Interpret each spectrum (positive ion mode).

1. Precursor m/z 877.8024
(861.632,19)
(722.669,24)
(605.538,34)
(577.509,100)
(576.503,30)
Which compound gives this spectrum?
Not annotated.

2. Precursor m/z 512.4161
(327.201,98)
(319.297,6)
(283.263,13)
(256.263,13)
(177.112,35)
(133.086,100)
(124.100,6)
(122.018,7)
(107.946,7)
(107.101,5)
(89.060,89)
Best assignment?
C26H58NO8+; most likely C26H54O8 as [M+NH4]+. No structure assigned. Class: Organooxygen compounds. Estimated probability 0.94.
Annotated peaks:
  89.060 C4H9O2+
  133.086 C6H13O3+
  177.112 C8H17O4+
  256.263 C16H34NO+
  327.201 C14H31O8+ (C12H27N lost)
Candidates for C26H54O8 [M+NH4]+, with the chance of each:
  Dodecylheptaglycol, CCCCCCCCCCCCOCCOCCOCCOCCOCCOCCOCCO, p=30%
  CCCCCCCCCCC(C)OCCOCCOCCOCCOCCOCCOCCO (in silico), p=5%
  other, p=65%

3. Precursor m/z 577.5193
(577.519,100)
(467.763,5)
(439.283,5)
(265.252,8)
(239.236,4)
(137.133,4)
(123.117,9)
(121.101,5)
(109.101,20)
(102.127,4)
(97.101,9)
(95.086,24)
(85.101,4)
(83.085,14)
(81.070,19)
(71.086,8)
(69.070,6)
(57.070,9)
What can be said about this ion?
Composition C37H69O4+; not identified further. Class: Glycerolipids. Estimated probability 1.00.
Annotated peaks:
  57.070 C4H9+
  69.070 C5H9+
  71.086 C5H11+
  81.070 C6H9+
  83.085 C6H11+
  85.101 C6H13+
  95.086 C7H11+
  97.101 C7H13+
  109.101 C8H13+
  121.101 C9H13+
  123.117 C9H15+
  137.133 C10H17+
  239.236 C16H31O+
  265.252 C18H33O+
  577.519 C37H69O4+ precursor

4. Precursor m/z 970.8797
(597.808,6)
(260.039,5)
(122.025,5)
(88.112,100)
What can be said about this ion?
Composition C62H116NO6+; not identified further. Class: Glycerolipids. Estimated probability 0.95.

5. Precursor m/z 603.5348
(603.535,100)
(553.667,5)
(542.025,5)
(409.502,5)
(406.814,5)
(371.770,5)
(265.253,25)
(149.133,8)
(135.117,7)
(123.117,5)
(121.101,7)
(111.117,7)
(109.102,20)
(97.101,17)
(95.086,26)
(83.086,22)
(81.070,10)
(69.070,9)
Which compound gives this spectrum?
Composition C39H71O4+; not identified further. Class: Glycerolipids. Estimated probability 1.00.
Annotated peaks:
  69.070 C5H9+
  81.070 C6H9+
  83.086 C6H11+
  95.086 C7H11+
  97.101 C7H13+
  109.102 C8H13+
  111.117 C8H15+
  121.101 C9H13+
  123.117 C9H15+
  135.117 C10H15+
  149.133 C11H17+
  265.253 C18H33O+
  603.535 C39H71O4+ precursor

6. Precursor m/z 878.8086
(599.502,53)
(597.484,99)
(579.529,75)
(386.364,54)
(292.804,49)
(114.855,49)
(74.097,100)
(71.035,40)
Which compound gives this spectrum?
No annotation.

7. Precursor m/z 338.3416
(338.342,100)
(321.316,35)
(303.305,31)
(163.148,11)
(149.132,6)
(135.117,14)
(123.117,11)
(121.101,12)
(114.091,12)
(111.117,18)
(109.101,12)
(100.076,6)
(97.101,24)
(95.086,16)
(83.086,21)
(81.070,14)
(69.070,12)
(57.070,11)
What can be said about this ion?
[M+H]+ of FA 22:1 amide, C22H43NO; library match, given at the level the spectrum supports. The chain is known only by its carbons and double bonds. Belongs to fatty acid amide.
Annotated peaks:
  57.070 C4H9+
  69.070 C5H9+
  81.070 C6H9+
  83.086 C6H11+
  95.086 C7H11+
  97.101 C7H13+
  100.076 C5H10NO+
  109.101 C8H13+
  111.117 C8H15+
  114.091 C6H12NO+
  121.101 C9H13+
  123.117 C9H15+
  135.117 C10H15+
  149.132 C11H17+ (C11H27NO lost)
  163.148 C12H19+ (C10H25NO lost)
  303.305 C22H39+ (H2O + NH3 lost)
  321.316 C22H41O+ (NH3 lost)
  338.342 C22H44NO+ precursor

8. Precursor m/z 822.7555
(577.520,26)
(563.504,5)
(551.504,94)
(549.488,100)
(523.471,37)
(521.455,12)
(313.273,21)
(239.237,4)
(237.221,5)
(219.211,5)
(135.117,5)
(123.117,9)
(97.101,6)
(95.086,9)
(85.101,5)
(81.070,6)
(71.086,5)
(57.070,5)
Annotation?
triacylglycerol; TG 48:1; C51H96O6; [M+NH4]+.
Annotated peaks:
  57.070 C4H9+
  71.086 C5H11+
  81.070 C6H9+
  85.101 C6H13+
  95.086 C7H11+
  97.101 C7H13+
  123.117 C9H15+
  135.117 C10H15+
  219.211 C16H27+
  237.221 C16H29O+
  239.237 C16H31O+
  313.273 C19H37O3+
  521.455 C33H61O4+
  523.471 C33H63O4+
  549.488 C35H65O4+
  551.504 C35H67O4+
  563.504 C36H67O4+
  577.520 C37H69O4+

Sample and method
Sample origin: Homo sapiens
MS platform: Thermo Q Exactive Orbitrap
Extract: butanol-methanol (1:1)
Strain: LNCaP AI
Method: positive polarity, reversed-phase C18
Material: LNCaP AI cells
This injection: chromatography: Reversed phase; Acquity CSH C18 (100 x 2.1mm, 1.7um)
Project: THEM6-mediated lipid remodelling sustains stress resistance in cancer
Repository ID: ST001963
